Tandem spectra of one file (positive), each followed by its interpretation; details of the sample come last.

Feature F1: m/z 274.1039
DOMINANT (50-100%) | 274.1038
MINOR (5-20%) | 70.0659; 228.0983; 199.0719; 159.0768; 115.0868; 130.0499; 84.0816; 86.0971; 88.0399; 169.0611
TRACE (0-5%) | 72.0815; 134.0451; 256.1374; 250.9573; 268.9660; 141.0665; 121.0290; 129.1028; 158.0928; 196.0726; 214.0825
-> Tentative composition C10H16N3O6+. It comes off at 24 s.
Peaks: 70.0659 C4H8N+; 72.0815 C4H10N+; 84.0816 C5H10N+; 86.0971 C5H12N+; 88.0399 C3H6NO2+; 115.0868 C5H11N2O+; 121.0290 C7H5O2+; 129.1028 C6H13N2O+; 130.0499 C5H8NO3+; 134.0451 C4H8NO4+; 141.0665 C6H9N2O2+; 158.0928 C6H12N3O2+; 159.0768 C6H11N2O3+; 169.0611 C7H9N2O3+; 196.0726 C8H10N3O3+; 199.0719 C8H11N2O4+; 214.0825 C8H12N3O4+; 228.0983 C9H14N3O4+; 274.1038 precursor

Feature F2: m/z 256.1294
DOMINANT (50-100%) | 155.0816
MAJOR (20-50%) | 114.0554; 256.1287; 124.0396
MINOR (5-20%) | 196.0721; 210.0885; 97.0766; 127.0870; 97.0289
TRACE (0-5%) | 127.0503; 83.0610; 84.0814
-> Composition C11H18N3O4+; not identified further. Class: Carboxylic acids and derivatives. It comes off at 23 s.
Peaks: 83.0610 C4H7N2+; 84.0814 C5H10N+; 97.0289 C5H5O2+; 97.0766 C5H9N2+; 114.0554 C5H8NO2+; 124.0396 C6H6NO2+; 127.0503 C5H7N2O2+; 127.0870 C6H11N2O+; 155.0816 C7H11N2O2+; 196.0721 C8H10N3O3+; 210.0885 C9H12N3O3+; 256.1287 precursor

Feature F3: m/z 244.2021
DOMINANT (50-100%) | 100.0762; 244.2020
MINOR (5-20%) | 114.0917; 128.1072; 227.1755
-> C12H26N3O2+; most likely C12H25N3O2 as [M+H]+. No structure assigned. Class: Carboxylic acids and derivatives. It comes off at 23 s.
Peaks: 100.0762 C5H10NO+; 114.0917 C6H12NO+; 128.1072 C7H14NO+; 227.1755 C12H23N2O2+; 244.2020 precursor
Chance of each structure for C12H25N3O2 [M+H]+: CCC(=O)NCCCCNCCCNC(C)=O (in silico): 0.11; CCC(=O)NCCCNCCCCNC(C)=O (in silico): 0.05; none of these: 0.84

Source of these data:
Species: Homo sapiens
Mass spectrometer: Q Exactive
This injection: extract: methanol-water (1:1); method: C18 reverse phase, ESI positive, Q Exactive; clinical group: rheumatoid arthritis; treatment: anti-inflammatory diet; time: visit T3; material: feces
Study: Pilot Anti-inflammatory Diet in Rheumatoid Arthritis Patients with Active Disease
Tags: rheumatoid arthritis, diet
